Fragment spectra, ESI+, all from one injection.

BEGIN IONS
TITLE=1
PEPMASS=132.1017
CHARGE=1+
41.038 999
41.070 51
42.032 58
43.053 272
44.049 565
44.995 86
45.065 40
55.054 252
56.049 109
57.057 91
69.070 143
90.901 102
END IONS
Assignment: Likely formula C6H13NO2 ([M+H]+, ion C6H14NO2+). RT = 33 s.
Annotated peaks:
- 41.038 C3H5+ loss of C3H9NO2
- 43.053 C3H7+ loss of C3H7NO2
- 44.049 C2H6N+ loss of C4H8O2
- 55.054 C4H7+ loss of C2H7NO2
- 56.049 C3H6N+ loss of C3H8O2
- 69.070 C5H9+ loss of CH5NO2
Candidates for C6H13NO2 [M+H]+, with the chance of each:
- Leucine, CC(C)CC(N)C(=O)O: 0.14
- Norleucine, CCCCC(N)C(=O)O: 0.06
- something else: 0.80

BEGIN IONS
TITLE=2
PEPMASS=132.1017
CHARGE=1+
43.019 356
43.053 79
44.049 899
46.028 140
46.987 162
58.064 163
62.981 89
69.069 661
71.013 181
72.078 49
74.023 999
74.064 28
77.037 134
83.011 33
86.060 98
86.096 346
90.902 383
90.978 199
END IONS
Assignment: Likely formula C6H13NO2 ([M+H]+, ion C6H14NO2+). Likely class: Carboxylic acids and derivatives. RT = 35 s.
Annotated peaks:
- 43.019 C2H3O+ loss of C4H11NO
- 44.049 C2H6N+ loss of C4H8O2
- 46.028 CH4NO+ loss of C5H10O
- 58.064 C3H8N+ loss of C3H6O2
- 69.069 C5H9+ loss of CH5NO2
- 71.013 C3H3O2+ loss of C3H11N
- 74.023 C2H4NO2+ loss of C4H10
- 86.060 C4H8NO+ loss of C2H6O
- 86.096 C5H12N+ loss of CH2O2
Candidates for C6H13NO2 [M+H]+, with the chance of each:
- Leucine, CC(C)CC(N)C(=O)O: 0.17
- Isoleucine, CCC(C)C(N)C(=O)O: 0.03
- something else: 0.80

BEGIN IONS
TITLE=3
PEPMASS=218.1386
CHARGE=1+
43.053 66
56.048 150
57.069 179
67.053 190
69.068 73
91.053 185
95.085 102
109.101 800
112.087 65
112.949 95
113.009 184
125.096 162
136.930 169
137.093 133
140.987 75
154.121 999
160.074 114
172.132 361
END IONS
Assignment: Composition C10H20NO4+; not identified further. Likely class: Carboxylic acids and derivatives. RT = 40 s.
Annotated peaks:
- 56.048 C3H6N+ loss of C7H14O4
- 57.069 C4H9+ loss of C6H11NO4
- 67.053 C5H7+ loss of C5H13NO4
- 91.053 C7H7+ loss of C3H13NO4
- 95.085 C7H11+ loss of C3H9NO4
- 109.101 C8H13+ loss of C2H7NO4
- 125.096 C8H13O+ loss of C2H7NO3
- 154.121 C9H16NO+ loss of CH2O2 + H2O
- 172.132 C9H18NO2+ loss of CH2O2

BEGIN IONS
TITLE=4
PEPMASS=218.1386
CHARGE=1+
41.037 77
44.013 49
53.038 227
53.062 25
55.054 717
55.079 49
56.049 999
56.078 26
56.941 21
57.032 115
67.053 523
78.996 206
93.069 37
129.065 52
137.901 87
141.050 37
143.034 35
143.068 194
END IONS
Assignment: Composition C10H20NO4+; not identified further. RT = 40 s.
Annotated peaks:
- 44.013 CH2NO+ loss of C9H18O3
- 53.038 C4H5+ loss of C6H15NO4
- 55.054 C4H7+ loss of C6H13NO4
- 56.049 C3H6N+ loss of C7H14O4
- 67.053 C5H7+ loss of C5H13NO4

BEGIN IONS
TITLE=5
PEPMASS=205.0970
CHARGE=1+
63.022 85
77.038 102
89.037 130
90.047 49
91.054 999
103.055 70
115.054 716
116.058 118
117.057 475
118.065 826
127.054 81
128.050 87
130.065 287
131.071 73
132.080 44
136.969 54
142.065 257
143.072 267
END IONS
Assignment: Likely formula C11H12N2O2 ([M+H]+, ion C11H13N2O2+). RT = 41 s.
Annotated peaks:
- 63.022 C5H3+ loss of C6H10N2O2
- 77.038 C6H5+ loss of C5H8N2O2
- 89.037 C7H5+ loss of C4H8N2O2
- 91.054 C7H7+ loss of C4H6N2O2
- 103.055 C8H7+ loss of C3H6N2O2
- 115.054 C9H7+ loss of C2H6N2O2
- 117.057 C8H7N+•
- 118.065 C8H8N+ loss of C3H5NO2
- 127.054 C10H7+ loss of CH6N2O2
- 128.050 C9H6N+ loss of C2H7NO2
- 130.065 C9H8N+ loss of C2H5NO2
- 132.080 C9H10N+ loss of C2H3NO2
- 142.065 C10H8N+ loss of CH5NO2
- 143.072 C10H9N+•
Candidates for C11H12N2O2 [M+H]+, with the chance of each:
- Tryptophan, NC(Cc1c[nH]c2ccccc12)C(=O)O: 0.30
- something else: 0.70

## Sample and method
Source: Thapsia garganica
Preparation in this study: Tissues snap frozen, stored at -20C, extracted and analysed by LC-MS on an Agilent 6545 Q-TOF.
Project: Thapsia Chemical Defense
Keywords: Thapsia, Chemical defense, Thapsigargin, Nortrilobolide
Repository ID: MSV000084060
